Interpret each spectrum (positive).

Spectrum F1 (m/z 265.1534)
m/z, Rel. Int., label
72.0804, 57, C4H10N+
86.0959, 74, C5H12N+
120.0800, 771, C8H10N+
147.0795, 73, C10H11O+
161.0946, 33, C11H13O+
162.1031, 86, C11H14O+•
163.1105, 99, C11H15O+
174.0776, 58, 
175.0865, 38, C10H11N2O+ (loss of C4H10O2)
191.1182, 49, C11H15N2O+ (loss of C3H6O2)
203.1173, 120, C12H15N2O+ (loss of C2H6O2)
205.0995, 34, 
219.1138, 131, 
219.1477, 42, C13H19N2O+ (loss of CH2O2)
220.0958, 36, C12H14NO3+ (loss of C2H7N)
229.0973, 69, 
233.0912, 69, 
233.1270, 61, C13H17N2O2+ (loss of CH4O)
237.1219, 233, C12H17N2O3+ (loss of C2H4)
247.1066, 500, 
247.1428, 218, C14H19N2O2+ (loss of H2O)
248.0893, 32, 
265.1534, 999, C14H21N2O3+ precursor
Call: C14H21N2O3+; most likely C14H20N2O3 as [M+H]+. No structure assigned. Class: Carboxylic acids and derivatives. Confidence 0.94. Eluted at 226 s.

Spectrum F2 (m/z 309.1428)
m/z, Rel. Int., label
72.0804, 30, C4H10N+
84.0802, 38, C5H10N+
86.0959, 50, C5H12N+
97.0643, 33, C6H9O+
113.0340, 42, C4H5N2O2+
120.0802, 61, C8H10N+
121.0836, 34, 
122.0704, 35, 
123.0784, 110, 
160.0742, 62, 
162.0900, 64, C10H12NO+
175.0740, 33, C11H11O2+
177.1028, 30, C10H13N2O+
189.0894, 39, C12H13O2+
192.1006, 31, C11H14NO2+
202.1216, 96, C13H16NO+
218.1163, 47, C13H16NO2+ (loss of C2H5NO3)
230.1161, 112, C14H16NO2+ (loss of CH5NO3)
231.1148, 35, 
245.0765, 32, 
246.1104, 39, C14H16NO3+ (loss of CH5NO2)
247.1427, 192, C14H19N2O2+ (loss of CH2O3)
248.1268, 72, C14H18NO3+ (loss of CH3NO2)
249.1236, 31, C13H17N2O3+ (loss of C2H4O2)
259.1062, 50, C14H15N2O3+ (loss of CH6O2)
263.0966, 36, 
263.1364, 68, 
264.1213, 31, C14H18NO4+ (loss of CH3NO)
265.1530, 322, C14H21N2O3+ (loss of CO2)
273.0832, 38, 
273.1203, 55, 
277.1165, 83, C14H17N2O4+ (loss of CH4O)
291.0955, 177, 
291.1319, 320, C15H19N2O4+ (loss of H2O)
292.1164, 57, C15H18NO5+ (loss of NH3)
309.1425, 999, C15H21N2O5+ precursor
Call: The ion is C15H21N2O5+. Confidence 1.00. Eluted at 226 s.

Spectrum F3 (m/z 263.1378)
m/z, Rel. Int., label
56.0495, 13, C3H6N+
70.0648, 56, C4H8N+
86.0957, 17, C5H12N+
104.0521, 30, 
105.0689, 10, C8H9+
119.0849, 9, C9H11+
131.0845, 11, C10H11+
135.0799, 9, C9H11O+
144.0800, 9, C10H10N+
145.1004, 12, C11H13+
147.0797, 12, C10H11O+
157.1003, 10, C12H13+
158.0956, 25, C11H12N+
161.0949, 15, C11H13O+
171.0790, 11, C12H11O+ (loss of C2H8N2O2)
173.0943, 9, 
174.0900, 12, C11H12NO+ (loss of C3H7NO2)
175.0732, 15, 
175.1096, 9, 
189.0875, 15, 
203.0828, 30, 
203.1203, 12, 
213.1009, 64, C13H13N2O+ (loss of CH6O2)
216.1017, 21, C13H14NO2+ (loss of CH5NO)
217.0845, 16, C13H13O3+ (loss of CH6N2)
217.1331, 9, C13H17N2O+ (loss of CH2O2)
218.1159, 9, C13H16NO2+ (loss of CH3NO)
219.1481, 9, C13H19N2O+ (loss of CO2)
231.0771, 17, 
231.1115, 57, C13H15N2O2+ (loss of CH4O)
235.1443, 9, C13H19N2O2+ (loss of CO)
244.9605, 10, 
245.0896, 26, 
245.1267, 120, C14H17N2O2+ (loss of H2O)
246.1109, 14, C14H16NO3+ (loss of NH3)
263.1374, 999, C14H19N2O3+ precursor
Call: The ion is C14H19N2O3+. Confidence 0.97. Eluted at 227 s.

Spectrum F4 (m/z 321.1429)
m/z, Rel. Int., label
70.0647, 19, C4H8N+
84.0438, 12, C4H6NO+
86.0958, 17, C5H12N+
93.0693, 11, C7H9+
110.0593, 11, C6H8NO+
145.1003, 11, C11H13+
157.1004, 14, C12H13+
159.0794, 14, C11H11O+
161.0953, 11, C11H13O+
173.0949, 16, C12H13O+
185.0950, 12, C13H13O+
187.0741, 17, C12H11O2+
187.1105, 11, C13H15O+
201.0871, 17, C8H13N2O4+
215.1057, 11, C14H15O2+
229.0853, 14, C14H13O3+ (loss of C2H8N2O2)
234.1103, 14, C13H16NO3+ (loss of C3H5NO2)
243.1102, 18, C11H17NO5+•
245.1274, 26, C14H17N2O2+ (loss of C2H4O3)
247.0958, 11, C14H15O4+ (loss of C2H6N2O)
257.1190, 11, 
259.1425, 80, C15H19N2O2+ (loss of CH2O3)
261.0820, 12, 
261.1212, 39, C14H17N2O3+ (loss of C2H4O2)
271.1055, 22, C15H15N2O3+ (loss of CH6O2)
275.0996, 28, 
275.1364, 25, 
276.1207, 14, C15H18NO4+ (loss of CH3NO)
277.1526, 27, C15H21N2O3+ (loss of CO2)
285.1205, 30, 
289.1165, 88, C15H17N2O4+ (loss of CH4O)
303.0934, 39, 
303.1317, 175, C16H19N2O4+ (loss of H2O)
303.1691, 13, 
304.1183, 16, C16H18NO5+ (loss of NH3)
321.1431, 999, C16H21N2O5+ precursor
Call: The ion is C16H21N2O5+. Confidence 1.00. Eluted at 227 s.

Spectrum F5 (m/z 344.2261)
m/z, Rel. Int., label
89.0591, 999, C4H9O2+
133.0851, 585, C6H13O3+
177.1111, 149, C8H17O4+
327.1991, 257, C14H31O8+ (loss of NH3)
Call: C14H30O8, seen as [M+NH4]+; assigned to heptaethylene glycol, OCCOCCOCCOCCOCCOCCOCCO. Class: Organooxygen compounds. Confidence 0.96. Eluted at 228 s.
Structure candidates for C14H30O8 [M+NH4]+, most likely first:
  heptaethylene glycol, OCCOCCOCCOCCOCCOCCOCCO 0.96
  none of these 0.04

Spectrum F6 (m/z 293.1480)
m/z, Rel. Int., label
70.0647, 26, C4H8N+
84.0802, 20, C5H10N+
86.0958, 32, C5H12N+
111.0434, 32, C6H7O2+
111.0798, 22, C7H11O+
123.0797, 55, C8H11O+
124.0748, 16, C7H10NO+
127.0491, 22, C5H7N2O2+
129.1012, 19, C6H13N2O+
130.0855, 47, C6H12NO2+
133.1005, 16, C10H13+
136.0749, 54, C8H10NO+
159.0797, 20, C11H11O+
162.0903, 18, C10H12NO+
173.0946, 20, C12H13O+
187.0724, 18, 
201.0892, 24, C13H13O2+ (loss of C2H8N2O2)
215.1190, 21, 
229.0824, 21, 
233.0901, 30, C12H13N2O3+ (loss of C3H8O)
233.1302, 20, 
243.1113, 57, C14H15N2O2+ (loss of CH6O2)
247.1051, 29, 
247.1452, 24, 
248.0893, 21, 
248.1262, 36, C14H18NO3+ (loss of CH3NO)
249.1218, 16, C13H17N2O3+ (loss of C2H4O)
249.1579, 20, C14H21N2O2+ (loss of CO2)
258.1103, 16, C15H16NO3+ (loss of H2O + NH3)
261.0887, 25, 
261.1212, 45, C14H17N2O3+ (loss of CH4O)
265.1531, 32, C14H21N2O3+ (loss of CO)
275.1002, 65, 
275.1374, 162, C15H19N2O3+ (loss of H2O)
276.1216, 25, C15H18NO4+ (loss of NH3)
293.1483, 999, C15H21N2O4+ precursor
Call: The ion is C15H21N2O4+. May be an in-source fragment. Confidence 0.98. Eluted at 228 s.

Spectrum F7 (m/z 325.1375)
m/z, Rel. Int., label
84.0438, 76, C4H6NO+
108.0800, 70, C7H10N+
124.0749, 140, C7H10NO+
136.0748, 999, C8H10NO+
137.0589, 99, C8H9O2+
153.1012, 566, C8H13N2O+
155.0693, 156, C8H11O3+
173.0952, 86, C12H13O+
176.0693, 43, C10H10NO2+
179.0691, 189, C10H11O3+
190.0845, 47, C11H12NO2+
190.1217, 72, C12H16NO+
196.0956, 155, C10H14NO3+
202.0855, 42, C12H12NO2+
208.0953, 79, C11H14NO3+
218.1160, 182, C13H16NO2+
230.1162, 65, C14H16NO2+ (loss of CH5NO4)
247.1087, 45, C13H15N2O3+ (loss of C2H6O3)
247.1428, 67, C14H19N2O2+ (loss of CH2O4)
250.1421, 134, C14H20NO3+ (loss of CHNO3)
261.1220, 50, C14H17N2O3+ (loss of CH2O2 + H2O)
262.1055, 81, C14H16NO4+ (loss of CH5NO2)
264.1212, 51, C14H18NO4+ (loss of CH3NO2)
265.1160, 57, C13H17N2O4+ (loss of C2H4O2)
275.1006, 51, C14H15N2O4+ (loss of CH6O2)
278.1369, 452, 
279.1316, 99, C14H19N2O4+ (loss of CH2O2)
280.1160, 45, C14H18NO5+ (loss of CH3NO)
293.1108, 116, C14H17N2O5+ (loss of CH4O)
293.1473, 74, 
307.0837, 57, 
307.1261, 219, C15H19N2O5+ (loss of H2O)
307.1634, 122, 
308.1106, 100, C15H18NO6+ (loss of NH3)
308.1471, 43, 
325.1368, 617, C15H21N2O6+ precursor
Call: C15H21N2O6+; most likely C15H20N2O6 as [M+H]+. No structure assigned. Class: Carboxylic acids and derivatives. Confidence 0.98. Eluted at 228 s.
Structure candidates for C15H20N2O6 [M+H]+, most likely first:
  COC(=O)C(Cc1ccc(O)cc1)NC(=O)CCC(N)C(=O)O (in silico) 0.13
  none of these 0.87

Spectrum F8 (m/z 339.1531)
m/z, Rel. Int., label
70.0648, 36, C4H8N+
72.0805, 34, C4H10N+
84.0438, 30, C4H6NO+
86.0959, 34, C5H12N+
97.0641, 29, C6H9O+
109.0642, 33, C7H9O+
114.0908, 58, C6H12NO+
124.0750, 38, C7H10NO+
159.0794, 31, C11H11O+
165.0536, 32, C9H9O3+
173.0952, 40, C12H13O+
175.0743, 33, C11H11O2+
177.0901, 29, C11H13O2+
189.0893, 39, C12H13O2+
201.0900, 33, C13H13O2+
203.1054, 29, C13H15O2+
205.0821, 37, C7H13N2O5+
215.1056, 29, C14H15O2+
234.1109, 31, C13H16NO3+
247.1071, 40, C13H15N2O3+ (loss of C3H8O3)
261.1213, 74, C14H17N2O3+ (loss of C2H6O3)
265.1157, 34, 
275.0983, 88, 
276.1219, 31, C15H18NO4+ (loss of CH5NO2)
279.1320, 60, C14H19N2O4+ (loss of C2H4O2)
289.1166, 76, C15H17N2O4+ (loss of CH6O2)
293.1038, 62, 
293.1465, 54, 
303.0879, 31, 
303.1313, 63, C16H19N2O4+ (loss of 2 H2O)
307.0914, 33, 
307.1266, 287, C15H19N2O5+ (loss of CH4O)
321.1034, 123, 
321.1420, 297, C16H21N2O5+ (loss of H2O)
322.1271, 63, C16H20NO6+ (loss of NH3)
339.1535, 999, C16H23N2O6+ precursor
Call: The ion is C16H23N2O6+. Confidence 0.99. Eluted at 229 s.

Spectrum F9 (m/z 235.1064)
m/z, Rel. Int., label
130.0643, 148, C9H8N+
132.0436, 91, C8H6NO+
143.1170, 50, 
157.0750, 93, C10H9N2+ (loss of C2H6O3)
158.0590, 335, C10H8NO+ (loss of C2H7NO2)
175.0856, 999, C10H11N2O+ (loss of C2H4O2)
199.1794, 42, 
217.0969, 95, C12H13N2O2+ (loss of H2O)
218.0798, 74, C12H12NO3+ (loss of NH3)
235.1064, 401, C12H15N2O3+ precursor
Call: C12H15N2O3+; most likely C12H14N2O3 as [M+H]+. No structure assigned. Confidence 0.93. Eluted at 229 s.
Structure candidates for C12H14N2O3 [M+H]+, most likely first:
  COC(=O)C(N)CC1C(=O)Nc2ccccc21 (in silico) 0.15
  COC(=O)CC1c2ccccc2NC(=O)C1N 0.05
  COC(=O)C1CC2c3ccccc3NOC2N1 0.05
  COC(=O)C1CC2(O)c3ccccc3NC2N1 0.05
  none of these 0.70

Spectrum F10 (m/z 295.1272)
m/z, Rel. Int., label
84.0439, 212, C4H6NO+
86.0958, 47, 
120.0800, 999, C8H10N+
130.0491, 71, C5H8NO3+
131.0485, 42, C9H7O+
134.0803, 70, 
136.0610, 218, 
149.0591, 52, C9H9O2+
162.0401, 115, 
166.0852, 527, C9H12NO2+
177.1018, 89, 
186.0901, 84, C12H12NO+
217.0958, 44, 
221.0916, 180, 
232.0957, 100, C13H14NO3+ (loss of CH5NO2)
235.1075, 117, 
249.1209, 43, 
250.1424, 79, 
251.1372, 96, 
259.1042, 42, 
263.1015, 79, 
263.1374, 40, 
277.1165, 230, 
277.1524, 65, 
278.1010, 119, C14H16NO5+ (loss of NH3)
295.1275, 887, C14H19N2O5+ precursor
Call: C14H18N2O5, [M+H]+: Glutamylphenylalanine or an isomer (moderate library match). NC(CCC(=O)NC(Cc1ccccc1)C(=O)O)C(=O)O. Compound class: Organic acids and derivatives / Carboxylic acids and derivatives. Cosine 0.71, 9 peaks. Eluted at 234 s.

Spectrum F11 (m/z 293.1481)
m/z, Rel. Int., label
70.0648, 54, C4H8N+
81.0694, 24, C6H9+
84.0802, 18, C5H10N+
86.0960, 19, C5H12N+
102.0907, 101, C5H12NO+
123.0795, 26, C8H11O+
123.1160, 55, C9H15+
130.0855, 81, C6H12NO2+
136.0748, 52, C8H10NO+
138.0906, 22, C8H12NO+
145.0489, 22, C6H9O4+
145.1005, 19, C11H13+
159.0795, 18, C11H11O+
161.0946, 17, C11H13O+
173.0948, 17, C12H13O+
187.0736, 18, C12H11O2+
193.1374, 59, 
201.0876, 20, C8H13N2O4+ (loss of C7H8)
202.1059, 75, C9H16NO4+ (loss of C6H5N)
204.1367, 18, C13H18NO+ (loss of C2H3NO3)
206.1038, 23, C11H14N2O2+•
215.1185, 20, C13H15N2O+ (loss of C2H6O3)
231.1125, 38, C13H15N2O2+ (loss of C2H6O2)
231.1479, 23, C14H19N2O+ (loss of CH2O3)
233.0907, 26, C12H13N2O3+ (loss of C3H8O)
233.1301, 22, 
243.1108, 59, C14H15N2O2+ (loss of CH6O2)
247.1114, 18, 
247.1424, 34, C14H19N2O2+ (loss of CH2O2)
248.1268, 21, C14H18NO3+ (loss of CH3NO)
261.0859, 20, 
261.1223, 55, C14H17N2O3+ (loss of CH4O)
275.1036, 116, 
275.1375, 180, C15H19N2O3+ (loss of H2O)
276.1219, 29, C15H18NO4+ (loss of NH3)
293.1483, 999, C15H21N2O4+ precursor
Call: The ion is C15H21N2O4+. Confidence 0.97. Eluted at 234 s.

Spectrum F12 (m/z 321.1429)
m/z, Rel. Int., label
70.0648, 19, C4H8N+
86.0960, 18, C5H12N+
111.0434, 11, C6H7O2+
124.0751, 12, C7H10NO+
145.1002, 13, C11H13+
159.0795, 13, C11H11O+
161.0950, 12, C11H13O+
173.0947, 16, C12H13O+
175.0740, 12, C11H11O2+
185.0948, 13, C13H13O+
187.0747, 11, C12H11O2+
187.1103, 14, C13H15O+
201.0882, 19, 
215.1056, 12, C14H15O2+
229.0961, 14, C13H13N2O2+ (loss of C3H8O3)
229.1212, 13, C15H17O2+ (loss of CH4N2O3)
243.1144, 16, 
245.1273, 43, C14H17N2O2+ (loss of C2H4O3)
247.1039, 14, 
257.0858, 13, 
257.1180, 14, 
259.1435, 17, C15H19N2O2+ (loss of CH2O3)
261.1213, 34, C14H17N2O3+ (loss of C2H4O2)
271.1057, 12, C15H15N2O3+ (loss of CH6O2)
275.0946, 24, 
275.1349, 41, 
276.1215, 13, C15H18NO4+ (loss of CH3NO)
277.1532, 34, C15H21N2O3+ (loss of CO2)
285.1177, 12, 
289.0803, 50, 
289.1165, 120, C15H17N2O4+ (loss of CH4O)
303.0935, 43, 
303.1317, 163, C16H19N2O4+ (loss of H2O)
303.1682, 12, 
304.1167, 15, C16H18NO5+ (loss of NH3)
321.1425, 999, C16H21N2O5+ precursor
Call: The ion is C16H21N2O5+. Confidence 0.96. Eluted at 234 s.

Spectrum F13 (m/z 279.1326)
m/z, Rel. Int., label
69.0331, 23, C4H5O+
86.0959, 28, C5H12N+
111.0433, 68, C6H7O2+
119.0848, 17, C9H11+
123.0797, 40, C8H11O+
124.0748, 22, C7H10NO+
145.1002, 19, C11H13+
147.0905, 105, C9H11N2+
149.0222, 21, C8H5O3+
159.0791, 20, C11H11O+
161.0948, 21, C11H13O+
163.0738, 21, 
173.0943, 20, 
176.1056, 19, C11H14NO+
187.0721, 19, C7H11N2O4+ (loss of C7H8)
191.0676, 35, 
201.1034, 19, 
205.0847, 21, C12H13O3+ (loss of C2H6N2O)
216.0999, 20, C13H14NO2+ (loss of CH5NO2)
219.0631, 71, C12H11O4+ (loss of C2H8N2)
219.1117, 37, C12H15N2O2+ (loss of C2H4O2)
220.0953, 17, C12H14NO3+ (loss of C2H5NO)
221.0431, 39, 
229.0968, 22, C13H13N2O2+ (loss of CH6O2)
233.0766, 34, 
233.1302, 46, 
234.1108, 37, C13H16NO3+ (loss of CH3NO)
235.1434, 26, C13H19N2O2+ (loss of CO2)
247.1063, 117, C13H15N2O3+ (loss of CH4O)
247.1427, 25, 
261.0767, 27, 
261.1219, 288, C14H17N2O3+ (loss of H2O)
261.1561, 19, 
262.1056, 33, C14H16NO4+ (loss of NH3)
262.1411, 17, 
279.1325, 999, C14H19N2O4+ precursor
Call: The ion is C14H19N2O4+. Confidence 0.97. Eluted at 235 s.

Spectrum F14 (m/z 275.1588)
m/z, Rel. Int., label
69.0695, 41, 
84.0439, 329, C4H6NO+
86.0959, 999, C5H12N+
116.0700, 40, C5H10NO2+
132.1011, 523, C6H14NO2+
144.0646, 222, C6H10NO3+
162.0752, 74, 
198.1112, 60, C10H16NO3+ (loss of C2H7NO2)
212.1263, 46, C11H18NO3+ (loss of CH5NO2)
233.1273, 69, 
243.1113, 84, 
258.1321, 101, C12H20NO5+ (loss of NH3)
Call: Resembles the [M+H]+ spectrum of gamma-Glutamylleucine (CC(C)CC(N=C(O)CCC(N)C(=O)O)C(=O)O, m/z 261.1445); the precursor differs by +CH2. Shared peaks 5, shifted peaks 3. So [M+H]+ of C12H22N2O5. Probably one more CH2 (methylated form or homolog); the site is not known. The scaffold is a hypothesis. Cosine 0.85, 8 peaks. Eluted at 235 s.

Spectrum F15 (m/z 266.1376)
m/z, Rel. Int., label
86.0958, 64, C5H12N+
174.0893, 45, 
178.0841, 40, 
192.0998, 52, 
204.1002, 49, C12H14NO2+ (loss of C2H6O2)
206.0795, 80, C11H12NO3+ (loss of C3H8O)
206.1156, 76, C12H16NO2+ (loss of C2H4O2)
216.1003, 49, C13H14NO2+ (loss of CH6O2)
220.0952, 90, C12H14NO3+ (loss of C2H6O)
220.1311, 60, 
234.0742, 68, 
234.1107, 215, C13H16NO3+ (loss of CH4O)
248.0888, 182, 
248.1267, 999, C14H18NO3+ (loss of H2O)
266.1377, 821, C14H20NO4+ precursor
Call: The ion is C14H20NO4+. Confidence 1.00. Eluted at 240 s.

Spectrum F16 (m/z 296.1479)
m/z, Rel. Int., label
74.0233, 79, C2H4NO2+
80.0489, 21, C5H6N+
86.0959, 27, C5H12N+
105.0693, 30, C8H9+
107.0847, 22, C8H11+
111.0795, 23, C7H11O+
120.0799, 26, C8H10N+
132.0797, 46, C9H10N+
133.0640, 29, C9H9O+
136.0747, 25, C8H10NO+
149.0953, 130, C10H13O+
160.0750, 42, C10H10NO+
161.0954, 31, C11H13O+
165.0900, 135, C10H13O2+
178.0856, 32, C10H12NO2+
190.1213, 38, C12H16NO+
191.1053, 78, C12H15O2+
192.1006, 99, C11H14NO2+
204.1012, 21, C12H14NO2+ (loss of C3H8O3)
206.0806, 24, C11H12NO3+ (loss of C4H10O2)
208.1319, 92, C12H18NO2+ (loss of C3H4O3)
222.1096, 39, 
223.1320, 20, C13H19O3+ (loss of C2H3NO2)
232.1316, 33, C14H18NO2+ (loss of CH2O2 + H2O)
236.0904, 24, C12H14NO4+ (loss of C3H8O)
238.1060, 69, C12H16NO4+ (loss of C3H6O)
246.1108, 24, C14H16NO3+ (loss of CH6O2)
250.1042, 51, 
250.1423, 253, C14H20NO3+ (loss of CH2O2)
254.1375, 46, C13H20NO4+ (loss of C2H2O)
264.0849, 35, 
264.1210, 26, C14H18NO4+ (loss of CH4O)
278.1014, 72, 
278.1377, 66, C15H20NO4+ (loss of H2O)
278.1745, 24, 
296.1477, 999, C15H22NO5+ precursor
Call: C15H22NO5+; most likely C15H21NO5 as [M+H]+. No structure assigned. Confidence 0.87. Eluted at 240 s.

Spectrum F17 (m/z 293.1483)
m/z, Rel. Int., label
70.0648, 128, C4H8N+
130.0855, 602, C6H12NO2+
136.0749, 232, C8H10NO+
146.0592, 50, C9H8NO+
147.0434, 36, C9H7O2+
154.0489, 30, C7H8NO3+
201.0883, 27, 
233.1296, 28, 
243.1120, 45, C14H15N2O2+ (loss of CH6O2)
247.1459, 25, 
248.1264, 32, C14H18NO3+ (loss of CH3NO)
261.1223, 72, C14H17N2O3+ (loss of CH4O)
275.1005, 66, 
275.1370, 151, C15H19N2O3+ (loss of H2O)
276.1197, 30, 
293.1484, 999, C15H21N2O4+ precursor
Call: The ion is C15H21N2O4+. Class: Carboxylic acids and derivatives. Confidence 1.00. Eluted at 240 s.

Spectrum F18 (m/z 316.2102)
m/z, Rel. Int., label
62.0599, 60, C2H8NO+
81.0694, 59, C6H9+
102.0907, 999, C5H12NO+
123.1160, 232, C9H15+
316.2132, 353, C16H30NO5+ precursor
Call: C16H30NO5+; most likely C16H29NO5 as [M+H]+. No structure assigned. Class: Fatty Acyls. Confidence 0.91. Eluted at 240 s.
Structure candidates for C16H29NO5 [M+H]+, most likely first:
  COC(=O)CCC(=O)OCCN1C(C)(C)CC(O)CC1(C)C 0.10
  CC1(C)CC(OC(=O)CCCC(=O)O)CC(C)(C)N1CCO (in silico) 0.03
  COC(=O)CCC(=O)OC1CC(C)(C)N(CCO)C(C)(C)C1 (in silico) 0.03
  none of these 0.84

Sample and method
Source given for the study: environmental samples
Preparation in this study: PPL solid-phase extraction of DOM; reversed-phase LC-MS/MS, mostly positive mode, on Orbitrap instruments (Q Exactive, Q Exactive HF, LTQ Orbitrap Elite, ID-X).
This injection: material: algae extract 5% in marine DOM; method: laboratory 16; extract: PPL solid-phase extraction
Title: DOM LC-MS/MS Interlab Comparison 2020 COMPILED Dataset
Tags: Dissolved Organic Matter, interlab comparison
